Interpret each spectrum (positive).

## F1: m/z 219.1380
(107.0858; 0.304) "C8H11+" / (119.0856; 0.038) / (127.0754; 0.031) / (131.0855; 0.034) / (135.0804; 1.000) / (173.1324; 0.117) "C13H17+" / (191.1429; 0.045) "C13H19O+" / (219.1409; 0.217)
Annotation?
Ion formula C14H19O2+; adduct and structure open. Estimated probability 1.00. tR 211 s.

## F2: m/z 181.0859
(79.0548; 0.106) "C6H7+" / (83.0497; 0.047) "C5H7O+" / (91.0547; 0.100) "C7H7+" / (93.0703; 0.195) "C7H9+" / (95.0496; 0.166) "C6H7O+" / (95.0859; 0.043) "C7H11+" / (97.0652; 0.050) "C6H9O+" / (99.0444; 0.034) / (105.0702; 0.060) "C8H9+" / (107.0858; 0.282) "C8H11+" / (109.0651; 0.073) "C7H9O+" / (109.1014; 0.031) / (111.0443; 0.054) "C6H7O2+" / (111.0807; 0.078) "C7H11O+" / (117.0701; 0.077) "C9H9+" / (121.0650; 0.165) "C8H9O+" / (121.1014; 0.084) / (123.0442; 0.128) "C7H7O2+" / (123.0806; 0.097) / (125.0598; 0.093) "C7H9O2+" / (125.0962; 0.032) / (135.0805; 0.927) / (137.1072; 0.089) / (139.0752; 0.155) "C8H11O2+" / (139.0864; 0.042) / (153.0910; 0.056) "C9H13O2+" / (163.0752; 1.000) "C10H11O2+" / (163.1113; 0.084) / (164.0819; 0.107) / (181.0850; 0.414) "C10H13O3+ (precursor)"
Best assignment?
Ion formula C10H13O3+; adduct and structure open. Estimated probability 1.00. tR 212 s.

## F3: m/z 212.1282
(107.0858; 0.048) "C8H11+" / (125.0962; 0.069) "C8H13O+" / (128.1070; 1.000) "C7H14NO+" / (170.1174; 0.993) "C9H16NO2+" / (180.1017; 0.040) "C10H14NO2+" / (194.0447; 0.498) / (212.1279; 0.041) "C11H18NO3+ (precursor)"
Best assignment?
Ion formula C11H18NO3+; adduct and structure open. Estimated probability 0.99. tR 213 s.

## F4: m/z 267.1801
(75.0447; 0.424) "C3H7O2+" / (87.0446; 0.058) "C4H7O2+" / (89.0602; 0.764) "C4H9O2+" / (91.0395; 0.058) "C3H7O3+" / (95.0496; 0.092) "C6H7O+" / (97.0653; 0.072) "C6H9O+" / (99.0445; 0.046) "C5H7O2+" / (103.0758; 0.118) "C5H11O2+" / (107.0859; 0.064) "C8H11+" / (109.0651; 0.070) "C7H9O+" / (115.0756; 0.100) "C6H11O2+" / (117.0913; 0.064) "C6H13O2+" / (119.0858; 0.045) "C9H11+" / (123.0806; 0.068) / (133.0860; 1.000) / (137.0598; 0.053) "C8H9O2+" / (147.0806; 0.052) / (151.0966; 0.051) "C6H15O4+" / (161.0961; 0.075) / (165.0908; 0.054) "C10H13O2+" / (175.1115; 0.054) / (183.0651; 0.063) / (189.0902; 0.063) / (191.1279; 0.120) "C9H19O4+" / (203.1057; 0.078) / (205.1700; 0.042) / (207.1000; 0.064) / (209.1383; 0.091) "C9H21O5+" / (221.1177; 0.055) / (222.0761; 0.059) / (225.1107; 0.044) / (231.0997; 0.061) / (235.1081; 0.081) / (249.1126; 0.061) / (249.1271; 0.041) / (250.0708; 0.050)
Annotation?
C12H27O6+; most likely C12H26O6 as [M+H]+. No structure assigned. Estimated probability 0.94. tR 214 s.

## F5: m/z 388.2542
(87.0446; 0.043) "C4H7O2+" / (89.0602; 1.000) "C4H9O2+" / (133.0860; 0.704) / (177.1121; 0.215) "C8H17O4+" / (221.1382; 0.032) / (371.2274; 0.272) "C16H35O9+"
Which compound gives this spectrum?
C16H34O9, seen as [M+NH4]+; assigned to Octaethylene glycol, OCCOCCOCCOCCOCCOCCOCCOCCO. Class: Organooxygen compounds. Estimated probability 0.91. tR 214 s.
Chance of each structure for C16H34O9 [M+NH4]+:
Octaethylene glycol, OCCOCCOCCOCCOCCOCCOCCOCCO: 91%
not listed: 9%

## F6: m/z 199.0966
(79.0548; 0.073) "C6H7+" / (83.0861; 0.352) "C6H11+" / (93.0703; 0.077) "C7H9+" / (95.0496; 0.042) "C6H7O+" / (95.0859; 0.034) / (97.0652; 1.000) "C6H9O+" / (107.0858; 0.192) "C8H11+" / (109.0650; 0.463) "C7H9O+" / (111.0807; 0.154) "C7H11O+" / (125.0962; 0.133) "C8H13O+" / (135.0804; 0.179) / (139.0753; 0.061) "C8H11O2+" / (141.0545; 0.353) "C7H9O3+" / (153.0909; 0.133) "C9H13O2+" / (163.0752; 0.324) "C10H11O2+" / (181.0498; 0.034) / (181.0857; 0.113) "C10H13O3+"
Which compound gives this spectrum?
Ion formula C10H15O4+; adduct and structure open. Estimated probability 1.00. tR 215 s.

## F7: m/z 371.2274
(87.0446; 0.041) "C4H7O2+" / (89.0602; 1.000) "C4H9O2+" / (133.0860; 0.586) / (177.1122; 0.131) "C8H17O4+" / (371.2314; 0.047) "C16H35O9+ (precursor)"
Identity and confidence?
Ion formula C16H35O9+; adduct and structure open. Class: Organooxygen compounds. Estimated probability 0.99. tR 215 s.

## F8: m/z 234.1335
(83.0861; 0.495) "C6H11+" / (95.0496; 0.031) / (97.0652; 0.411) "C6H9O+" / (107.0859; 0.098) "C8H11+" / (109.0651; 0.268) "C7H9O+" / (109.1015; 0.032) / (111.0443; 0.105) "C6H7O2+" / (111.0807; 0.156) "C7H11O+" / (113.0600; 0.037) / (125.0962; 0.242) "C8H13O+" / (129.0911; 0.049) "C7H13O2+" / (135.0805; 0.052) / (139.0753; 0.053) "C8H11O2+" / (141.0546; 0.952) "C7H9O3+" / (143.1066; 0.041) "C8H15O2+" / (153.0910; 0.307) "C9H13O2+" / (163.0753; 0.080) "C10H11O2+" / (171.1015; 0.408) "C9H15O3+" / (181.0858; 0.161) "C10H13O3+" / (199.0965; 1.000) "C10H15O4+" / (217.1073; 0.077) "C10H17O5+"
What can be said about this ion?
C10H20NO5+; most likely C10H16O5 as [M+NH4]+. No structure assigned. Estimated probability 0.99. tR 216 s.

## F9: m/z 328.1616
(87.0446; 0.022) / (103.0394; 0.021) / (124.0759; 0.021) / (178.0859; 0.031) "C10H12NO2+" / (208.1192; 0.252) "C9H14N5O+" / (224.0918; 0.059) "C11H14NO4+" / (250.1298; 0.636) "C11H16N5O2+" / (284.1391; 0.164) / (293.1021; 0.021) / (296.1498; 0.035) / (310.1512; 0.575) "C13H20N5O4+" / (328.1606; 1.000) "C13H22N5O5+ (precursor)"
Identity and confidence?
Best ion formula, uncertain: C13H22N5O5+. Estimated probability 0.51. tR 219 s.

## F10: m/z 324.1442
(217.1095; 0.046) / (218.1175; 0.083) "C13H16NO2+" / (228.1019; 0.086) "C14H14NO2+" / (246.1124; 1.000) "C14H16NO3+" / (274.1072; 0.847) "C15H16NO4+" / (292.1176; 0.105) "C15H18NO5+" / (306.1367; 0.036) / (324.1443; 0.366) "C16H22NO6+ (precursor)"
Annotation?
C16H22NO6+; most likely C16H21NO6 as [M+H]+. No structure assigned. Estimated probability 0.84. tR 220 s.

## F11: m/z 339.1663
(95.0496; 0.037) / (99.0445; 0.042) "C5H7O2+" / (105.0703; 0.097) "C8H9+" / (124.0759; 0.036) / (138.0549; 0.033) / (145.1012; 0.056) / (159.1169; 0.048) "C12H15+" / (162.1026; 0.081) "C9H12N3+" / (187.1117; 0.071) "C13H15O+" / (188.0819; 0.199) "C10H10N3O+" / (204.1383; 0.079) "C13H18NO+" / (221.1292; 0.055) "C12H17N2O2+" / (278.1501; 0.072) "C14H20N3O3+" / (289.0827; 0.037) / (296.1605; 0.062) "C14H22N3O4+" / (303.1299; 0.038) / (307.1295; 0.045) / (307.1664; 0.182) / (321.1066; 0.040) / (321.1428; 0.079) / (322.1395; 1.000) "C15H20N3O5+" / (339.1630; 0.325) "C15H23N4O5+ (precursor)"
Annotation?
Ion formula C15H23N4O5+; adduct and structure open. Estimated probability 0.99. tR 221 s.

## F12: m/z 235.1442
(97.0652; 0.089) "C6H9O+" / (101.0600; 0.464) "C5H9O2+" / (103.0756; 0.108) "C5H11O2+" / (115.0755; 0.224) "C6H11O2+" / (134.0600; 0.080) "C8H8NO+" / (146.0837; 0.038) / (162.0548; 0.067) "C9H8NO2+" / (175.1232; 0.044) "C11H15N2+" / (188.0942; 0.037) / (189.1023; 0.051) "C11H13N2O+" / (203.1177; 1.000) "C12H15N2O+" / (217.0973; 0.421) / (217.1320; 0.065) / (235.1439; 0.380) "C13H19N2O2+ (precursor)"
Best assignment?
Ion formula C13H19N2O2+; adduct and structure open. Estimated probability 0.96. tR 222 s.

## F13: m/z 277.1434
(83.0497; 0.079) "C5H7O+" / (99.0445; 0.084) "C5H7O2+" / (105.0703; 0.079) "C8H9+" / (107.0858; 0.058) "C8H11+" / (111.0444; 0.141) "C6H7O2+" / (119.0857; 0.320) "C9H11+" / (131.0856; 0.079) "C10H11+" / (133.0650; 0.059) "C9H9O+" / (135.0805; 0.071) / (145.1012; 0.081) / (147.0806; 0.286) "C10H11O+" / (149.0961; 0.073) / (150.0774; 0.306) / (151.0754; 0.156) "C9H11O2+" / (157.1011; 0.086) "C12H13+" / (159.0805; 0.134) "C11H11O+" / (165.0909; 0.082) "C10H13O2+" / (171.1168; 0.131) "C13H15+" / (173.0961; 0.192) "C12H13O+" / (175.0750; 0.447) "C11H11O2+" / (175.1106; 0.062) / (177.0907; 0.060) "C11H13O2+" / (189.1270; 0.062) "C13H17O+" / (193.0859; 0.187) "C11H13O3+" / (199.1117; 0.079) "C14H15O+" / (201.0907; 0.067) "C13H13O2+" / (213.1272; 0.088) "C15H17O+" / (217.1200; 0.097) / (219.1015; 1.000) "C13H15O3+" / (231.1134; 0.763) / (231.1378; 0.122) "C15H19O2+" / (241.0970; 0.075) / (245.1288; 0.126) / (259.0818; 0.072) / (259.1075; 0.255) / (259.1363; 0.131)
Identity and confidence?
Ion formula C16H21O4+; adduct and structure open. Estimated probability 0.97. tR 223 s.

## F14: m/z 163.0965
(103.0757; 0.054) "C5H11O2+" / (117.0548; 1.000) "C5H9O3+" / (135.0914; 0.144) / (148.0630; 0.051)
Identity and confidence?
C7H15O4+; most likely C7H14O4 as [M+H]+. No structure assigned. Estimated probability 0.96. tR 224 s.

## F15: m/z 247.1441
(135.0918; 0.070) / (163.0865; 1.000) "C9H11N2O+" / (201.1393; 0.124) "C13H17N2+" / (229.1024; 0.180) / (229.1335; 0.440) "C14H17N2O+" / (230.0565; 0.036) / (247.1440; 0.833) "C14H19N2O2+ (precursor)"
Identity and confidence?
Ion formula C14H19N2O2+; adduct and structure open. Estimated probability 0.98. tR 225 s.

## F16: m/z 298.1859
(87.0446; 0.043) "C4H7O2+" / (89.0602; 0.176) "C4H9O2+" / (101.0601; 0.055) "C5H9O2+" / (103.0394; 1.000) "C4H7O3+" / (103.0757; 0.149) "C5H11O2+" / (117.0549; 0.381) "C5H9O3+" / (133.0860; 0.030) / (147.0652; 0.056) "C6H11O4+" / (147.1015; 0.064) "C7H15O3+" / (161.0809; 0.057) "C7H13O4+" / (205.1069; 0.047) "C9H17O5+" / (281.1597; 0.160) "C12H25O7+"
Which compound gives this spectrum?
C12H28NO7+; most likely C12H24O7 as [M+NH4]+. No structure assigned. Estimated probability 0.97. tR 226 s.

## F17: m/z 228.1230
(82.0293; 0.052) "C4H4NO+" / (83.0861; 0.072) "C6H11+" / (100.0397; 0.132) "C4H6NO2+" / (128.0344; 1.000) "C5H6NO3+" / (146.0448; 0.309) "C5H8NO4+" / (182.1176; 0.041) "C10H16NO2+" / (228.1227; 0.573) "C11H18NO4+ (precursor)"
What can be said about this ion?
Ion formula C11H18NO4+; adduct and structure open. Estimated probability 1.00. tR 227 s.

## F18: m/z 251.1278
(83.0496; 0.322) "C5H7O+" / (91.0546; 0.078) "C7H7+" / (93.0703; 0.206) "C7H9+" / (95.0495; 0.052) "C6H7O+" / (95.0859; 0.076) "C7H11+" / (99.0444; 0.080) "C5H7O2+" / (105.0701; 0.064) "C8H9+" / (109.0650; 0.077) "C7H9O+" / (111.0806; 0.067) "C7H11O+" / (121.0649; 0.815) "C8H9O+" / (123.0805; 1.000) / (135.0803; 0.066) / (147.0803; 0.136) "C10H11O+" / (149.0596; 0.516) "C9H9O2+" / (149.0959; 0.096) / (151.1228; 0.087) / (153.0908; 0.093) "C9H13O2+" / (159.1166; 0.075) "C12H15+" / (163.0751; 0.062) "C10H11O2+" / (163.1115; 0.327) "C11H15O+" / (164.0817; 0.104) / (167.0701; 0.354) "C9H11O3+" / (173.0959; 0.063) "C12H13O+" / (175.0751; 0.087) "C11H11O2+" / (177.0544; 0.156) "C10H9O3+" / (177.0903; 0.061) "C11H13O2+" / (187.0749; 0.062) "C12H11O2+" / (187.1114; 0.114) "C13H15O+" / (189.1271; 0.145) "C13H17O+" / (191.1061; 0.092) "C12H15O2+" / (205.0980; 0.070) / (205.1219; 0.257) "C13H17O2+" / (207.1376; 0.093) "C13H19O2+" / (233.0953; 0.063) / (233.1168; 0.370) "C14H17O3+" / (251.1290; 0.102) "C14H19O4+ (precursor)"
Which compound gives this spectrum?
C14H19O4+; most likely C14H18O4 as [M+H]+. No structure assigned. Estimated probability 0.86. tR 229 s.

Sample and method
Study organism: Bacillariophyta
MS platform: Q Exactive
Preparation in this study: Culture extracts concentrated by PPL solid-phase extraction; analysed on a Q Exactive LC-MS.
Extract: PPL solid-phase extraction
Project: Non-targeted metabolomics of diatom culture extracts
